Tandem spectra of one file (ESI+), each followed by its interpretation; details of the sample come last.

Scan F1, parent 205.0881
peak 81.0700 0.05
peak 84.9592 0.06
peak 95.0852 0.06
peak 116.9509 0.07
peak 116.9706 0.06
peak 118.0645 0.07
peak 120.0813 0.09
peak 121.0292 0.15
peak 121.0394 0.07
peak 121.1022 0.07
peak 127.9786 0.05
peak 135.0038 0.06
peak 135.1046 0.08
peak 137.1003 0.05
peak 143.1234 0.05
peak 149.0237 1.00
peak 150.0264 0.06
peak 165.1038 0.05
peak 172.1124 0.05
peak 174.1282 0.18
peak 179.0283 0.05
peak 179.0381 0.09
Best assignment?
Composition C12H13O3+; not identified further. Retention 41.8 min.
Peak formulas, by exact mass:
  149.0237: C8H5O3+ (C4H8 lost)
  121.1022: C9H13+ (C3O3 lost)
  121.0292: C7H5O2+ (C5H8O lost)
  81.0700: C6H9+

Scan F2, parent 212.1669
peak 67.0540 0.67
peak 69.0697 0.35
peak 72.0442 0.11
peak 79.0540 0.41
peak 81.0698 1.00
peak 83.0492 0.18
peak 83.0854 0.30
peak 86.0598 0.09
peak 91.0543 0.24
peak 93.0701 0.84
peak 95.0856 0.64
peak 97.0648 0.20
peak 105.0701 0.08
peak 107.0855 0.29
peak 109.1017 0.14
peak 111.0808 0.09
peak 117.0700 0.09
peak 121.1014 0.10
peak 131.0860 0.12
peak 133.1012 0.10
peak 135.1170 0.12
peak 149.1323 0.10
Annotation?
Composition C12H22NO2+; not identified further. Retention 43.4 min.
Peak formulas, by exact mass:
  149.1323: C11H17+ (CH5NO2 lost)
  135.1170: C10H15+ (C2H7NO2 lost)
  133.1012: C10H13+ (C2H9NO2 lost)
  131.0860: C10H11+ (C2H11NO2 lost)
  121.1014: C9H13+ (C3H9NO2 lost)
  117.0700: C9H9+ (C3H13NO2 lost)
  111.0808: C7H11O+
  109.1017: C8H13+
  107.0855: C8H11+
  105.0701: C8H9+
  97.0648: C6H9O+
  95.0856: C7H11+
  93.0701: C7H9+
  91.0543: C7H7+
  86.0598: C4H8NO+
  83.0854: C6H11+
  83.0492: C5H7O+
  81.0698: C6H9+
  79.0540: C6H7+
  72.0442: C3H6NO+
  69.0697: C5H9+
  67.0540: C5H7+
Structure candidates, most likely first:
  0.06 12-amino-12-oxododecanoic acid, NC(=O)CCCCCCCCCCC(=O)O as [M+H-H2O]+ (in silico)
  0.06 azacyclotridecane-2,13-dione, O=C1CCCCCCCCCCC(=O)N1 as [M+H]+
  0.88 something else

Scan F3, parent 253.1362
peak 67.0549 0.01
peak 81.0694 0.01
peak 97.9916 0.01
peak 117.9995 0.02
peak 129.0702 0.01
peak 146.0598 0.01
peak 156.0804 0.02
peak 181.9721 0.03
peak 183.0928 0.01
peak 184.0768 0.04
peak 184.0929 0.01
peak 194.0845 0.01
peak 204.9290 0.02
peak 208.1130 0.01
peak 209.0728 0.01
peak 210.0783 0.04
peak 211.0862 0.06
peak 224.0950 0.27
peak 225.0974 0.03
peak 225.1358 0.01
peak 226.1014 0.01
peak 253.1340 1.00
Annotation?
Formula C16H16N2O ([M+H]+), rings plus double bonds: 10. No structure assigned. Retention 37.3 min.
Peak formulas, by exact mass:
  253.1340: precursor
  224.0950: C14H12N2O+•
  211.0862: C13H11N2O+ (C3H6 lost)
  210.0783: C13H10N2O+•
  208.1130: C15H14N+ (CH3NO lost)
  184.0768: C12H10NO+ (C4H7N lost)
  156.0804: C11H10N+ (C5H7NO lost)
  129.0702: C10H9+
  67.0549: C5H7+

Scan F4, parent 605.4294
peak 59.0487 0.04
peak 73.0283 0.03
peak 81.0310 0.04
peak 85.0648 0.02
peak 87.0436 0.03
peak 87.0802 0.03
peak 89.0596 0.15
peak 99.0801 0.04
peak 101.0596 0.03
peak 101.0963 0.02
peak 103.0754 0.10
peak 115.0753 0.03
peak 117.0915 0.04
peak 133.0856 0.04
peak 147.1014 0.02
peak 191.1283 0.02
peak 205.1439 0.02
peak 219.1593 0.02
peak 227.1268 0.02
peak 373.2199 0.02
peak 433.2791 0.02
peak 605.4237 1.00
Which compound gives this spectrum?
[M+Na]+ of C30H62O10: Polidocanol, CCCCCCCCCCCCOCCOCCOCCOCCOCCOCCOCCOCCOCCO, or an isomer much like it. Retention 40.9 min.
Peak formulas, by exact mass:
  605.4237: precursor
  433.2791: C20H42NaO8+
  373.2199: C17H34NaO7+
  219.1593: C11H23O4+
  205.1439: C10H21O4+
  191.1283: C9H19O4+
  147.1014: C7H15O3+
  133.0856: C6H13O3+
  117.0915: C6H13O2+
  115.0753: C6H11O2+
  103.0754: C5H11O2+
  101.0963: C6H13O+
  101.0596: C5H9O2+
  99.0801: C6H11O+
  89.0596: C4H9O2+
  87.0802: C5H11O+
  87.0436: C4H7O2+
  85.0648: C5H9O+
  81.0310: C3H6NaO+
  73.0283: C3H5O2+
  59.0487: C3H7O+

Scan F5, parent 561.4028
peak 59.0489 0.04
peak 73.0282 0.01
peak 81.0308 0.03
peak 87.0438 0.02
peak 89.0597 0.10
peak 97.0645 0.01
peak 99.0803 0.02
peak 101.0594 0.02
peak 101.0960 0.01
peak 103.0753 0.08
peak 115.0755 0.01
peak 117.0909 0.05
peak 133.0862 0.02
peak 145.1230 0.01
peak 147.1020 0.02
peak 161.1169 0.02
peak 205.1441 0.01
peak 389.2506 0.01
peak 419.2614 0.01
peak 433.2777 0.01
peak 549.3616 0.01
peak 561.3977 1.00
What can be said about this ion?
Likely formula C28H58O9 ([M+Na]+, ion C28H58NaO9+). Class: Organooxygen compounds. Retention 41.6 min.
Peak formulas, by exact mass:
  561.3977: precursor
  433.2777: C20H42NaO8+
  419.2614: C19H40NaO8+
  389.2506: C18H38NaO7+
  205.1441: C10H21O4+
  161.1169: C8H17O3+
  147.1020: C7H15O3+
  145.1230: C8H17O2+
  133.0862: C6H13O3+
  117.0909: C6H13O2+
  115.0755: C6H11O2+
  103.0753: C5H11O2+
  101.0960: C6H13O+
  101.0594: C5H9O2+
  99.0803: C6H11O+
  97.0645: C6H9O+
  89.0597: C4H9O2+
  87.0438: C4H7O2+
  81.0308: C3H6NaO+
  73.0282: C3H5O2+
  59.0489: C3H7O+

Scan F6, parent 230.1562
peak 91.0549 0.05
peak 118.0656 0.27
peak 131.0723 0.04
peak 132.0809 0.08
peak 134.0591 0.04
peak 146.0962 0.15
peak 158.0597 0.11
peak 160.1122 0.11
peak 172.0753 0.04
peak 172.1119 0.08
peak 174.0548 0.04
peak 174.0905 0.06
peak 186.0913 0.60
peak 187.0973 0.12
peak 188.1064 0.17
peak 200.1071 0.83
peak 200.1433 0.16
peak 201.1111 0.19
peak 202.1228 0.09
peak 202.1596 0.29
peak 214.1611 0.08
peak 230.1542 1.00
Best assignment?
Likely formula C15H19NO ([M+H]+, ion C15H20NO+). Retention 36.5 min.
Peak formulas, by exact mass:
  230.1542: precursor
  202.1596: C14H20N+ (CO lost)
  202.1228: C13H16NO+ (C2H4 lost)
  200.1433: C14H18N+ (CH2O lost)
  200.1071: C13H14NO+ (C2H6 lost)
  188.1064: C12H14NO+ (C3H6 lost)
  186.0913: C12H12NO+ (C3H8 lost)
  174.0905: C11H12NO+ (C4H8 lost)
  172.1119: C12H14N+ (C3H6O lost)
  172.0753: C11H10NO+ (C4H10 lost)
  160.1122: C11H14N+ (C4H6O lost)
  158.0597: C10H8NO+ (C5H12 lost)
  146.0962: C10H12N+ (C5H8O lost)
  134.0591: C8H8NO+ (C7H12 lost)
  132.0809: C9H10N+ (C6H10O lost)
  118.0656: C8H8N+
  91.0549: C7H7+

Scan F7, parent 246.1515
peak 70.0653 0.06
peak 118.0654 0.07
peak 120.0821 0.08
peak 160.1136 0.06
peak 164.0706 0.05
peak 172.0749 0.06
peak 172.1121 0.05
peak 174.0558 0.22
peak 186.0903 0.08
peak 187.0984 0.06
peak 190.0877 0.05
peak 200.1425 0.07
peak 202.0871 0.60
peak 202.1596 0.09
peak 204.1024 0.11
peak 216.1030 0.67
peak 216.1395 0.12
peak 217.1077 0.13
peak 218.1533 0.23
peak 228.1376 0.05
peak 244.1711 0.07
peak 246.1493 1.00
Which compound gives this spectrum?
Composition C15H20NO2+; not identified further. Retention 40.2 min.
Peak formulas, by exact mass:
  246.1493: precursor
  228.1376: C15H18NO+ (H2O lost)
  218.1533: C14H20NO+ (CO lost)
  216.1395: C14H18NO+ (CH2O lost)
  216.1030: C13H14NO2+ (C2H6 lost)
  204.1024: C12H14NO2+ (C3H6 lost)
  202.1596: C14H20N+ (CO2 lost)
  202.0871: C12H12NO2+ (C3H8 lost)
  200.1425: C14H18N+ (CH2O2 lost)
  190.0877: C11H12NO2+ (C4H8 lost)
  186.0903: C12H12NO+ (C3H8O lost)
  174.0558: C10H8NO2+ (C5H12 lost)
  172.1121: C12H14N+ (C3H6O2 lost)
  172.0749: C11H10NO+ (C4H10O lost)
  164.0706: C9H10NO2+ (C6H10 lost)
  118.0654: C8H8N+
  70.0653: C4H8N+

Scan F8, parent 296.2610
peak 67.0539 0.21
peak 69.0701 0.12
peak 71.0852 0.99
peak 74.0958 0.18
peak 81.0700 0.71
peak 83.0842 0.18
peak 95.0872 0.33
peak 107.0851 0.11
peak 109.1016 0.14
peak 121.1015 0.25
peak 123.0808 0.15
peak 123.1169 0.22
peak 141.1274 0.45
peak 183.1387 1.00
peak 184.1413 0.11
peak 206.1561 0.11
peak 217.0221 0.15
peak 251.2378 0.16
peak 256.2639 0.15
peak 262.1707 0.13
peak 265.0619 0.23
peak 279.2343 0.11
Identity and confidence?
Composition C18H34NO2+; not identified further. Retention 39.6 min.
Peak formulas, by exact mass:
  251.2378: C17H31O+ (CH3NO lost)
  183.1387: C11H19O2+
  141.1274: C9H17O+
  123.1169: C9H15+
  123.0808: C8H11O+
  121.1015: C9H13+
  109.1016: C8H13+
  107.0851: C8H11+
  81.0700: C6H9+
  74.0958: C4H12N+
  71.0852: C5H11+
  69.0701: C5H9+
  67.0539: C5H7+

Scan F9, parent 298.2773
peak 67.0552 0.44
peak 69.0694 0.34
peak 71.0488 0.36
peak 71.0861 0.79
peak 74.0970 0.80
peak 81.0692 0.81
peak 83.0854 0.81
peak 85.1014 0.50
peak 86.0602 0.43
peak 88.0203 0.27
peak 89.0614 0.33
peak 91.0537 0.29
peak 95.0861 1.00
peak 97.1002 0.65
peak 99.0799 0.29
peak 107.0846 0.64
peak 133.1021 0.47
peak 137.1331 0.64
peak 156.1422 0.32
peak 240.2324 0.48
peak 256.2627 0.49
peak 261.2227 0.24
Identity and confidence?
Composition C18H36NO2+; not identified further. Retention 40.2 min.
Peak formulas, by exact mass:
  256.2627: C16H34NO+ (C2H2O lost)
  240.2324: C15H30NO+ (C3H6O lost)
  137.1331: C10H17+
  133.1021: C10H13+
  107.0846: C8H11+
  99.0799: C6H11O+
  97.1002: C7H13+
  95.0861: C7H11+
  91.0537: C7H7+
  86.0602: C4H8NO+
  85.1014: C6H13+
  83.0854: C6H11+
  81.0692: C6H9+
  74.0970: C4H12N+
  71.0861: C5H11+
  71.0488: C4H7O+
  69.0694: C5H9+
  67.0552: C5H7+

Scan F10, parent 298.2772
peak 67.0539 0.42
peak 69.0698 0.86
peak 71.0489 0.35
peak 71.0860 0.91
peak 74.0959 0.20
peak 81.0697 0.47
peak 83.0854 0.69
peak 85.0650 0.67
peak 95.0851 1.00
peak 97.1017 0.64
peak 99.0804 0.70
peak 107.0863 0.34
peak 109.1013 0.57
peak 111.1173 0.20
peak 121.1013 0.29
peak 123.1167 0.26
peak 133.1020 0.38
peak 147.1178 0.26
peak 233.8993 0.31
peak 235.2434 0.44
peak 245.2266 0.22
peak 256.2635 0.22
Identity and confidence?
Composition C18H36NO2+; not identified further. Retention 41.1 min.
Peak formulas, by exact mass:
  256.2635: C16H34NO+ (C2H2O lost)
  245.2266: C18H29+ (2 H2O + NH3 lost)
  235.2434: C17H31+ (CH5NO2 lost)
  147.1178: C11H15+
  133.1020: C10H13+
  123.1167: C9H15+
  121.1013: C9H13+
  111.1173: C8H15+
  109.1013: C8H13+
  107.0863: C8H11+
  99.0804: C6H11O+
  97.1017: C7H13+
  95.0851: C7H11+
  85.0650: C5H9O+
  83.0854: C6H11+
  81.0697: C6H9+
  74.0959: C4H12N+
  71.0860: C5H11+
  71.0489: C4H7O+
  69.0698: C5H9+
  67.0539: C5H7+

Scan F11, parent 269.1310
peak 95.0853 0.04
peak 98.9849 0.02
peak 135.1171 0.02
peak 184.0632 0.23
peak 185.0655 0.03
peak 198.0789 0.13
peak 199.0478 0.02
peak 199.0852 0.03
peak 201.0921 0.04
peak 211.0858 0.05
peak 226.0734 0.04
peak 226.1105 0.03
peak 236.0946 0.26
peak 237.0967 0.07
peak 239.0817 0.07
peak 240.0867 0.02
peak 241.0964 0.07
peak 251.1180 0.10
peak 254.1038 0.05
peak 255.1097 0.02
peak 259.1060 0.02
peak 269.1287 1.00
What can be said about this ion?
Likely formula C16H16N2O2 ([M+H]+, ion C16H17N2O2+). Retention 40.8 min.
Peak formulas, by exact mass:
  269.1287: precursor
  254.1038: C15H14N2O2+•
  251.1180: C16H15N2O+ (H2O lost)
  241.0964: C14H13N2O2+ (C2H4 lost)
  239.0817: C14H11N2O2+ (C2H6 lost)
  236.0946: C15H12N2O+•
  226.1105: C14H14N2O+•
  226.0734: C13H10N2O2+•
  211.0858: C13H11N2O+ (C3H6O lost)
  201.0921: C13H13O2+ (C3H4N2 lost)
  198.0789: C12H10N2O+•
  184.0632: C11H8N2O+•
  95.0853: C7H11+

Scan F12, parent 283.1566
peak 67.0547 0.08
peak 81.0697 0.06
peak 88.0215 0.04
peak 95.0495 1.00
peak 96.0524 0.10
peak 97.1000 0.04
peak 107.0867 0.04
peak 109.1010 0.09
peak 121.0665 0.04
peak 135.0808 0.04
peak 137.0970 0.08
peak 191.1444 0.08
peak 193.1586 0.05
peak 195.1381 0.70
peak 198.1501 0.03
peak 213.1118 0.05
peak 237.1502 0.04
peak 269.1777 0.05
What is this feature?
Composition C15H23O5+; not identified further. Retention 36.2 min.
Peak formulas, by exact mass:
  237.1502: C14H21O3+ (CH2O2 lost)
  213.1118: C11H17O4+ (C4H6O lost)
  195.1381: C12H19O2+ (C3H4O3 lost)
  193.1586: C13H21O+ (C2H2O4 lost)
  191.1444: C13H19O+ (C2H4O4 lost)
  137.0970: C9H13O+
  135.0808: C9H11O+
  109.1010: C8H13+
  107.0867: C8H11+
  95.0495: C6H7O+
  81.0697: C6H9+
  67.0547: C5H7+

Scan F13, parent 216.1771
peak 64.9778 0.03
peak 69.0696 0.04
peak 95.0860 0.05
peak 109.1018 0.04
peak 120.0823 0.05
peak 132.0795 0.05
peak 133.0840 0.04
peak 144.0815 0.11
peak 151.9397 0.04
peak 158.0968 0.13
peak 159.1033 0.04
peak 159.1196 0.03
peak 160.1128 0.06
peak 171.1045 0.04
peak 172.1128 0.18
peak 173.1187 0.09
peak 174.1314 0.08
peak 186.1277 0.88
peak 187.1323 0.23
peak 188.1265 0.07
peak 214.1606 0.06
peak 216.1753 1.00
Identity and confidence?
Likely formula C15H21N ([M+H]+, ion C15H22N+). Retention 43.2 min.
Peak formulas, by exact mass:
  216.1753: precursor
  186.1277: C13H16N+ (C2H6 lost)
  172.1128: C12H14N+ (C3H8 lost)
  160.1128: C11H14N+ (C4H8 lost)
  158.0968: C11H12N+ (C4H10 lost)
  144.0815: C10H10N+ (C5H12 lost)
  109.1018: C8H13+
  95.0860: C7H11+
  69.0696: C5H9+

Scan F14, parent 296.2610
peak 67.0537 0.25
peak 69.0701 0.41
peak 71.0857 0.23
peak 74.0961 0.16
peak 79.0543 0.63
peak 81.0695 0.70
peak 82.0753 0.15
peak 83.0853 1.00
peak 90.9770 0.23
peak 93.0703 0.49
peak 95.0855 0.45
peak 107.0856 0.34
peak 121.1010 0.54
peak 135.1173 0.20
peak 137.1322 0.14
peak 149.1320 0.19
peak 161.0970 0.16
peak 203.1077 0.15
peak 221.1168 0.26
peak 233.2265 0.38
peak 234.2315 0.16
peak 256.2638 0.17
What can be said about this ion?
Composition C18H34NO2+; not identified further. Retention 40.4 min.
Peak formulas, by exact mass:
  233.2265: C17H29+ (CH5NO2 lost)
  161.0970: C11H13O+
  149.1320: C11H17+
  137.1322: C10H17+
  135.1173: C10H15+
  121.1010: C9H13+
  107.0856: C8H11+
  95.0855: C7H11+
  93.0703: C7H9+
  83.0853: C6H11+
  81.0695: C6H9+
  79.0543: C6H7+
  74.0961: C4H12N+
  71.0857: C5H11+
  69.0701: C5H9+
  67.0537: C5H7+

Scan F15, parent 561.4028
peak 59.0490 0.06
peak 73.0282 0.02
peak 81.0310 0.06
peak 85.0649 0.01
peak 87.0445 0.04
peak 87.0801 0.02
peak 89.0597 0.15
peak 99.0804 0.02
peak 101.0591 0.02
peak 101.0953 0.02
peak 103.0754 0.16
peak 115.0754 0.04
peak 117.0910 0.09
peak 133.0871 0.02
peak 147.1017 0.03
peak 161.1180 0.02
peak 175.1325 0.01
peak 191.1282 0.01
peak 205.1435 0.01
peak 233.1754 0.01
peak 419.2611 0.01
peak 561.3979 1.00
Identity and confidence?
Likely formula C28H58O9 ([M+Na]+, ion C28H58NaO9+). Class: Organooxygen compounds. Retention 41.2 min.
Peak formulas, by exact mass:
  561.3979: precursor
  419.2611: C19H40NaO8+
  233.1754: C12H25O4+
  205.1435: C10H21O4+
  191.1282: C9H19O4+
  175.1325: C9H19O3+
  161.1180: C8H17O3+
  147.1017: C7H15O3+
  133.0871: C6H13O3+
  117.0910: C6H13O2+
  115.0754: C6H11O2+
  103.0754: C5H11O2+
  101.0953: C6H13O+
  101.0591: C5H9O2+
  99.0804: C6H11O+
  89.0597: C4H9O2+
  87.0801: C5H11O+
  87.0445: C4H7O2+
  85.0649: C5H9O+
  81.0310: C3H6NaO+
  73.0282: C3H5O2+
  59.0490: C3H7O+

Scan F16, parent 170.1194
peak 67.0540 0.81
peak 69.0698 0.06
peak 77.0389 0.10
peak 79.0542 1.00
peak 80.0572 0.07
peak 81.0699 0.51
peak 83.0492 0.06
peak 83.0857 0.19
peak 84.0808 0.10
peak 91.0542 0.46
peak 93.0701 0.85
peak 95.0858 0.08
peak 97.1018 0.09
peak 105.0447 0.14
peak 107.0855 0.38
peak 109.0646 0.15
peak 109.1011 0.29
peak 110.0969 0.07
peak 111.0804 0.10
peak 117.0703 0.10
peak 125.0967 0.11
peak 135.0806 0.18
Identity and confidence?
Composition C9H16NO2+; not identified further. Retention 43.9 min.
Peak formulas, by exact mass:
  135.0806: C9H11O+ (H2O + NH3 lost)
  125.0967: C8H13O+ (CH3NO lost)
  117.0703: C9H9+ (2 H2O + NH3 lost)
  111.0804: C7H11O+ (C2H5NO lost)
  110.0969: C7H12N+ (C2H4O2 lost)
  109.1011: C8H13+ (CH3NO2 lost)
  109.0646: C7H9O+ (C2H7NO lost)
  107.0855: C8H11+ (CH5NO2 lost)
  97.1018: C7H13+ (C2H3NO2 lost)
  95.0858: C7H11+ (C2H5NO2 lost)
  93.0701: C7H9+ (C2H7NO2 lost)
  91.0542: C7H7+ (C2H9NO2 lost)
  84.0808: C5H10N+ (C4H6O2 lost)
  83.0857: C6H11+ (C3H5NO2 lost)
  83.0492: C5H7O+ (C4H9NO lost)
  81.0699: C6H9+ (C3H7NO2 lost)
  79.0542: C6H7+ (C3H9NO2 lost)
  77.0389: C6H5+ (C3H11NO2 lost)
  69.0698: C5H9+
  67.0540: C5H7+

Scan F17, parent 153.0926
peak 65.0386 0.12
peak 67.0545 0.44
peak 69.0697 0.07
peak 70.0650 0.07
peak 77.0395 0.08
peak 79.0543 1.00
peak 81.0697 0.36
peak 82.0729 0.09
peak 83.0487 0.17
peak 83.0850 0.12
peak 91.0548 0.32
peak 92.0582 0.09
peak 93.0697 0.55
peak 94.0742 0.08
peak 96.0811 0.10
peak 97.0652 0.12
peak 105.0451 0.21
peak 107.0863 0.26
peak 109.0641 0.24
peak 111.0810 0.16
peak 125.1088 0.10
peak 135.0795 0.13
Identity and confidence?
Composition C9H13O2+; not identified further. Retention 43.9 min.
Peak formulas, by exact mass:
  135.0795: C9H11O+ (H2O lost)
  111.0810: C7H11O+ (C2H2O lost)
  109.0641: C7H9O+ (C2H4O lost)
  107.0863: C8H11+ (CH2O2 lost)
  97.0652: C6H9O+ (C3H4O lost)
  93.0697: C7H9+ (C2H4O2 lost)
  91.0548: C7H7+ (C2H6O2 lost)
  83.0850: C6H11+ (C3H2O2 lost)
  83.0487: C5H7O+ (C4H6O lost)
  81.0697: C6H9+ (C3H4O2 lost)
  79.0543: C6H7+ (C3H6O2 lost)
  77.0395: C6H5+ (C3H8O2 lost)
  69.0697: C5H9+ (C4H4O2 lost)
  67.0545: C5H7+ (C4H6O2 lost)
  65.0386: C5H5+ (C4H8O2 lost)

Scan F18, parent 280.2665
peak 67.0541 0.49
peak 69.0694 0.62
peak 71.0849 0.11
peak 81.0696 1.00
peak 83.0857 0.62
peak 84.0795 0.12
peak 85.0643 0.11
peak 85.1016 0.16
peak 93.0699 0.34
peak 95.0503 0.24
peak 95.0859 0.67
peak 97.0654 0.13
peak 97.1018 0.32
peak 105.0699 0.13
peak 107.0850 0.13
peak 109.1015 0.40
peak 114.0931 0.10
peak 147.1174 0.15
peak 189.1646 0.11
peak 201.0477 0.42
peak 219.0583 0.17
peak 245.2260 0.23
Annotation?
Composition C18H34NO+; not identified further. Class: Fatty Acyls. Retention 37.9 min.
Peak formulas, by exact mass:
  245.2260: C18H29+ (H2O + NH3 lost)
  147.1174: C11H15+
  109.1015: C8H13+
  107.0850: C8H11+
  105.0699: C8H9+
  97.1018: C7H13+
  97.0654: C6H9O+
  95.0859: C7H11+
  95.0503: C6H7O+
  93.0699: C7H9+
  85.1016: C6H13+
  85.0643: C5H9O+
  83.0857: C6H11+
  81.0696: C6H9+
  71.0849: C5H11+
  69.0694: C5H9+
  67.0541: C5H7+

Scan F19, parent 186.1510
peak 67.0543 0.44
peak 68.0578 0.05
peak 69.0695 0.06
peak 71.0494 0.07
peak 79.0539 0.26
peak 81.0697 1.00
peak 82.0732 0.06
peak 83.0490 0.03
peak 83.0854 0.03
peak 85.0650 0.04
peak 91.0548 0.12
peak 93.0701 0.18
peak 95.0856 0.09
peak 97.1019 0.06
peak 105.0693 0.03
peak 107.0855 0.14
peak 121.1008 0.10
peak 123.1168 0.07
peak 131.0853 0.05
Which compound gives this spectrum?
Composition C10H20NO2+; not identified further. Retention 44.4 min.
Peak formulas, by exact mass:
  123.1168: C9H15+ (CH5NO2 lost)
  121.1008: C9H13+ (CH7NO2 lost)
  107.0855: C8H11+ (C2H9NO2 lost)
  97.1019: C7H13+ (C3H7NO2 lost)
  95.0856: C7H11+ (C3H9NO2 lost)
  93.0701: C7H9+ (C3H11NO2 lost)
  91.0548: C7H7+ (C3H13NO2 lost)
  85.0650: C5H9O+
  81.0697: C6H9+
  79.0539: C6H7+
  71.0494: C4H7O+
  69.0695: C5H9+
  67.0543: C5H7+

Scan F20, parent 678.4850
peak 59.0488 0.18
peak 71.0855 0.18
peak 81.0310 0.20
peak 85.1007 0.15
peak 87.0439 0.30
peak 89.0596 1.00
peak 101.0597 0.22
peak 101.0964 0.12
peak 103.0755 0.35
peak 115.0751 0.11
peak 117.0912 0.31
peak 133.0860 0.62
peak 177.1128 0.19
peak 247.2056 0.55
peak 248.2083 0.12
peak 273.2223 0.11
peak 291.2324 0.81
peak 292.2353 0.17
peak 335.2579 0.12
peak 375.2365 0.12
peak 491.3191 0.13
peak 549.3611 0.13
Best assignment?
Likely formula C35H64O11 ([M+NH4]+, ion C35H68NO11+). Retention 41.9 min.
Peak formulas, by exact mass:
  549.3611: C28H53O10+
  491.3191: C25H47O9+
  375.2365: C19H35O7+
  335.2579: C21H35O3+
  291.2324: C19H31O2+
  273.2223: C19H29O+
  247.2056: C17H27O+
  177.1128: C8H17O4+
  133.0860: C6H13O3+
  117.0912: C6H13O2+
  115.0751: C6H11O2+
  103.0755: C5H11O2+
  101.0964: C6H13O+
  101.0597: C5H9O2+
  89.0596: C4H9O2+
  87.0439: C4H7O2+
  85.1007: C6H13+
  71.0855: C5H11+
  59.0488: C3H7O+
Structure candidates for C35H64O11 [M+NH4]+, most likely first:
  0.43 CCCCCCCCCc1ccc(OCCOCCOCCOCCOCCOCCOCCOCCOCCOCCO)cc1
  0.09 CCCCCCCCCc1ccccc1OCCOCCOCCOCCOCCOCCOCCOCCOCCOCCO
  0.03 CC(C)CCCCCCc1ccc(OCCOCCOCCOCCOCCOCCOCCOCCOCCOCCO)cc1
  0.45 something else

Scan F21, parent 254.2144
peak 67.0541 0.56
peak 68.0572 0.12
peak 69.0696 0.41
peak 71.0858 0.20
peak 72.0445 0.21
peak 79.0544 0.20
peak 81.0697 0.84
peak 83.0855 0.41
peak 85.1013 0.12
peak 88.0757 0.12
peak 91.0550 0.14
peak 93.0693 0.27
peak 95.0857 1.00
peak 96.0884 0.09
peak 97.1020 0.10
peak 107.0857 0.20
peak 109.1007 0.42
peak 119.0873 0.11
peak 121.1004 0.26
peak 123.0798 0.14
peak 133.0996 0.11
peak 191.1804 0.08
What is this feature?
Composition C15H28NO2+; not identified further. Retention 43.7 min.
Peak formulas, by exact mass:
  191.1804: C14H23+ (CH5NO2 lost)
  123.0798: C8H11O+
  121.1004: C9H13+
  109.1007: C8H13+
  107.0857: C8H11+
  97.1020: C7H13+
  95.0857: C7H11+
  93.0693: C7H9+
  91.0550: C7H7+
  85.1013: C6H13+
  83.0855: C6H11+
  81.0697: C6H9+
  79.0544: C6H7+
  71.0858: C5H11+
  69.0696: C5H9+
  67.0541: C5H7+

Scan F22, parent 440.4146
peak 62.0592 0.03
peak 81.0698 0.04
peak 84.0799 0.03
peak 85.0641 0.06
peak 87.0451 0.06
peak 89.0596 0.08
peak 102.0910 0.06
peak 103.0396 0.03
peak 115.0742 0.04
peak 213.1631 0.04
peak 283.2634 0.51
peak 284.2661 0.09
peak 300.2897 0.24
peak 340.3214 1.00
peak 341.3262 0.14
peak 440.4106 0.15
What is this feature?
Likely formula C27H53NO3 ([M+H]+, ion C27H54NO3+). Retention 37.0 min.
Peak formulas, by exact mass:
  440.4106: precursor
  340.3214: C21H42NO2+
  300.2897: C18H38NO2+
  283.2634: C18H35O2+
  115.0742: C6H11O2+
  102.0910: C5H12NO+
  87.0451: C4H7O2+
  85.0641: C5H9O+
  81.0698: C6H9+
Structure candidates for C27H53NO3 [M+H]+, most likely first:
  0.20 CCCCCCCCCCCCCCCC(=O)OCCN1C(C)(C)CC(O)CC1(C)C (in silico)
  0.80 something else

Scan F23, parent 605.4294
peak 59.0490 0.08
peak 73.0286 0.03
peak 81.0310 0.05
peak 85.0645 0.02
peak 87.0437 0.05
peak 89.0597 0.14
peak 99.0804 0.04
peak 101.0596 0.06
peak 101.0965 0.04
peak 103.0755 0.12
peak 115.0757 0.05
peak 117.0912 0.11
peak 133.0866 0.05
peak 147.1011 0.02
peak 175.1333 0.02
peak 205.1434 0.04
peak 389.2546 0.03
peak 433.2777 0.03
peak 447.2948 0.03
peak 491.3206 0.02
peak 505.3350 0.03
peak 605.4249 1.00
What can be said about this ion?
[M+Na]+ of C30H62O10: Polidocanol, CCCCCCCCCCCCOCCOCCOCCOCCOCCOCCOCCOCCOCCO, or an isomer much like it. Retention 43.8 min.
Peak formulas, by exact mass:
  605.4249: precursor
  505.3350: C24H50NaO9+
  491.3206: C23H48NaO9+
  447.2948: C21H44NaO8+
  433.2777: C20H42NaO8+
  205.1434: C10H21O4+
  175.1333: C9H19O3+
  147.1011: C7H15O3+
  133.0866: C6H13O3+
  117.0912: C6H13O2+
  115.0757: C6H11O2+
  103.0755: C5H11O2+
  101.0965: C6H13O+
  101.0596: C5H9O2+
  99.0804: C6H11O+
  89.0597: C4H9O2+
  87.0437: C4H7O2+
  85.0645: C5H9O+
  81.0310: C3H6NaO+
  73.0286: C3H5O2+
  59.0490: C3H7O+

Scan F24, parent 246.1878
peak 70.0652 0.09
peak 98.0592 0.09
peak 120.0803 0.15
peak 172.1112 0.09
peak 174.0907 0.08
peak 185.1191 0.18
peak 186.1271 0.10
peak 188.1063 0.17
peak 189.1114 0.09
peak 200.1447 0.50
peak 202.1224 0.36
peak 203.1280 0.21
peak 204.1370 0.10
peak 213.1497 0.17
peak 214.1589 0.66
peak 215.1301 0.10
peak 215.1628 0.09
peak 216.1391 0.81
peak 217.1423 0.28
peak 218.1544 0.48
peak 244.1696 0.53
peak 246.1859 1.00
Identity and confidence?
Likely formula C16H23NO ([M+H]+, ion C16H24NO+). Retention 40.6 min.
Peak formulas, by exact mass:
  246.1859: precursor
  218.1544: C14H20NO+ (C2H4 lost)
  216.1391: C14H18NO+ (C2H6 lost)
  214.1589: C15H20N+ (CH4O lost)
  204.1370: C13H18NO+ (C3H6 lost)
  202.1224: C13H16NO+ (C3H8 lost)
  200.1447: C14H18N+ (C2H6O lost)
  188.1063: C12H14NO+ (C4H10 lost)
  186.1271: C13H16N+ (C3H8O lost)
  185.1191: C13H15N+•
  174.0907: C11H12NO+ (C5H12 lost)
  172.1112: C12H14N+ (C4H10O lost)
  120.0803: C8H10N+
  98.0592: C5H8NO+
  70.0652: C4H8N+

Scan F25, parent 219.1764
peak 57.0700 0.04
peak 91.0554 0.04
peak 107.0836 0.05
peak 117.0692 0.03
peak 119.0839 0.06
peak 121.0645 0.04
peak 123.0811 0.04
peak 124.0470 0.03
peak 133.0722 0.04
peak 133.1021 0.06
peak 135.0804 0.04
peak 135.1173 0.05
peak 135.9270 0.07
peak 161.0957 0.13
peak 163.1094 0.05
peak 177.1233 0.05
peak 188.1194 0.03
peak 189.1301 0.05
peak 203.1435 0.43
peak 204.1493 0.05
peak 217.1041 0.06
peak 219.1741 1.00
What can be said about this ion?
Composition C15H23O+; not identified further. Retention 40.7 min.
Peak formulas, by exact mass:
  219.1741: precursor
  203.1435: C14H19O+ (CH4 lost)
  161.0957: C11H13O+ (C4H10 lost)
  135.1173: C10H15+ (C5H8O lost)
  135.0804: C9H11O+ (C6H12 lost)
  133.1021: C10H13+ (C5H10O lost)
  123.0811: C8H11O+ (C7H12 lost)
  121.0645: C8H9O+ (C7H14 lost)
  117.0692: C9H9+
  91.0554: C7H7+
  57.0700: C4H9+

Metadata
Species: Nocardia
Acquired on: maXis
Preparation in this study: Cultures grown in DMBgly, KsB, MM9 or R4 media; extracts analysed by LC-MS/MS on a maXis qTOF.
Sample: medium: MM9; strain: IFM0406
Project: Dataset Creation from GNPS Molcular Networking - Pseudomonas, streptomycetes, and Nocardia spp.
